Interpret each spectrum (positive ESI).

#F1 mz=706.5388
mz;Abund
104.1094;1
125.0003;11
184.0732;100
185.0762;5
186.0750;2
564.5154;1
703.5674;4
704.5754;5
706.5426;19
Fragments are those of a phosphatidylcholine. Mass fits PC 30:0, C38H76NO8P, as [M+H]+. Observed at 10.2 min.
Fragment ions: 125.0003 C2H6O4P+; 184.0732 C5H15NO4P+; 706.5426 precursor

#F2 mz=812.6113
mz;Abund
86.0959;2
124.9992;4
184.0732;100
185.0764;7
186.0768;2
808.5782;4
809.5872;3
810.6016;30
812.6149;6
Ion C46H87NO8P+, likely [M+H]+ of C46H86NO8P; structure open. Class: Glycerophospholipids. Confidence 0.98. Observed at 9.6 min.
Fragment ions: 124.9992 C2H6O4P+; 184.0732 C5H15NO4P+; 812.6149 precursor

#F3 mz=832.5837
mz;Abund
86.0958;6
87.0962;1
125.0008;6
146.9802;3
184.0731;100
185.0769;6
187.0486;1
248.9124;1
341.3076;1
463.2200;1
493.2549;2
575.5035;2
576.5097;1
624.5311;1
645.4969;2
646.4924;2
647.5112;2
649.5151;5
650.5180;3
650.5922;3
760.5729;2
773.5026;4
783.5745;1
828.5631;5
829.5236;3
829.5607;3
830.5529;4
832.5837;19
Ion C48H83NO8P+, likely [M+H]+ of C48H82NO8P; structure open. Class: Glycerophospholipids. Confidence 0.95. Observed at 9.7 min.
Fragment ions: 86.0958 C5H12N+; 184.0731 C5H15NO4P+; 832.5837 precursor

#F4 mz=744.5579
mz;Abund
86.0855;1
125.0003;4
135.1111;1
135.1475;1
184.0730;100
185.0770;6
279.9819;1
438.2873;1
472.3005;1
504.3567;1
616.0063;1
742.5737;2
Ion formula C41H79NO8P+; adduct and structure open. Class: Glycerophospholipids. Confidence 1.00. Observed at 9.7 min.
Fragment ions: 184.0730 C5H15NO4P+

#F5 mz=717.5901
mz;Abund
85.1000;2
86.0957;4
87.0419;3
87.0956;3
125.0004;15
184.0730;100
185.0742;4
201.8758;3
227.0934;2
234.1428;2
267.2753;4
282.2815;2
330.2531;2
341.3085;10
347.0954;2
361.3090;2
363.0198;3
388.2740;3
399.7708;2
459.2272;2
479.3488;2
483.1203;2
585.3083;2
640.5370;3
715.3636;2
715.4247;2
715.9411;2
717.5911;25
[M+H]+ of SM 35:1;O2, C40H81N2O6P (rule-based lipid annotation). Sum composition; the individual chains are not resolved. Observed at 10.4 min.
Fragment ions: 86.0957 C5H12N+; 125.0004 C2H6O4P+; 184.0730 C5H15NO4P+; 717.5911 precursor

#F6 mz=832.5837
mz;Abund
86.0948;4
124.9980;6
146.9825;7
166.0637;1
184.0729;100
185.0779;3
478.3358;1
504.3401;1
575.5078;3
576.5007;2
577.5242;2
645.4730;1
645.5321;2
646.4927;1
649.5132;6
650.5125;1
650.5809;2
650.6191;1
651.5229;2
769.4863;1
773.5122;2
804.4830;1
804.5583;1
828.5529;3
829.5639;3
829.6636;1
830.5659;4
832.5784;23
Ion C48H83NO8P+, likely [M+H]+ of C48H82NO8P; structure open. Class: Glycerophospholipids. Confidence 0.96. Observed at 10.2 min.
Fragment ions: 184.0729 C5H15NO4P+; 649.5132 C36H74O7P+ (C12H9NO lost); 832.5784 precursor

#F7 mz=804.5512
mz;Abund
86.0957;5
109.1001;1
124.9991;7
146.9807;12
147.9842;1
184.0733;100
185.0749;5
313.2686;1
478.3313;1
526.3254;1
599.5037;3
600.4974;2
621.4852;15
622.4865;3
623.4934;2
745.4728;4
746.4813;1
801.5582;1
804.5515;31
[M+H]+ of PC 38:7, C46H78NO8P. Confidence 0.94. Observed at 9.9 min.
Fragment ions: 86.0957 C5H12N+; 124.9991 C2H6O4P+; 184.0733 C5H15NO4P+; 804.5515 precursor

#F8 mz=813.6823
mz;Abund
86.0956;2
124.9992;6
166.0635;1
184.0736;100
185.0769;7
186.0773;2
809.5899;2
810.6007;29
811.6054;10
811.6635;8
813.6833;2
[M+H]+ of SM 42:2;O2, C47H93N2O6P (rule-based lipid annotation). Observed at 9.7 min.
Fragment ions: 124.9992 C2H6O4P+; 184.0736 C5H15NO4P+; 813.6833 precursor

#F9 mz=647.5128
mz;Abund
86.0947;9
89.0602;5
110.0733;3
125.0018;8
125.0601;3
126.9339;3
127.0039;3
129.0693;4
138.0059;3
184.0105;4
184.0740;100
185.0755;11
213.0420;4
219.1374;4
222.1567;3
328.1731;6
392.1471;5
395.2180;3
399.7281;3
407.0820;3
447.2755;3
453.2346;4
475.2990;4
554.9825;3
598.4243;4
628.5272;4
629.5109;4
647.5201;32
[M+H]+ of SM 30:1;O2, C35H71N2O6P (rule-based lipid annotation). Observed at 10.1 min.
Fragment ions: 129.0693 C10H9+

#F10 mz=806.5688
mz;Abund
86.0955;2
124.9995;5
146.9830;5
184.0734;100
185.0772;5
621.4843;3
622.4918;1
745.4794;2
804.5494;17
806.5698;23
Ion C46H81NO8P+, likely [M+H]+ of C46H80NO8P; structure open. Class: Glycerophospholipids. Confidence 0.94. Observed at 9.8 min.
Fragment ions: 124.9995 C2H6O4P+; 146.9830 C4H4O4P+; 184.0734 C5H15NO4P+; 806.5698 precursor

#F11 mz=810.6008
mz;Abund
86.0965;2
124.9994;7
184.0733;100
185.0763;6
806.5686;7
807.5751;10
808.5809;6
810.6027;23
Level 3: PC 38:4 | C46H84NO8P | [M+H]+. Observed at 9.7 min.
Fragment ions: 124.9994 C2H6O4P+; 184.0733 C5H15NO4P+; 810.6027 precursor

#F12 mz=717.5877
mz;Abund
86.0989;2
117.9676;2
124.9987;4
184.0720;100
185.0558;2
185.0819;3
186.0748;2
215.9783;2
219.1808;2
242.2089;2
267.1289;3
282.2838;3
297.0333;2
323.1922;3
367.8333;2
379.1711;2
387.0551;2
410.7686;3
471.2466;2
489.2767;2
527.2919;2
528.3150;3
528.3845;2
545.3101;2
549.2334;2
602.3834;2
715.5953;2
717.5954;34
Level 3: SM 35:1;O2 | C40H81N2O6P | [M+H]+. Observed at 9.9 min.
Fragment ions: 184.0720 C5H15NO4P+; 717.5954 precursor

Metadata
Acquired on: maXis 4G
Run type: blank
Project: Nobel twin study blood plasma
MassIVE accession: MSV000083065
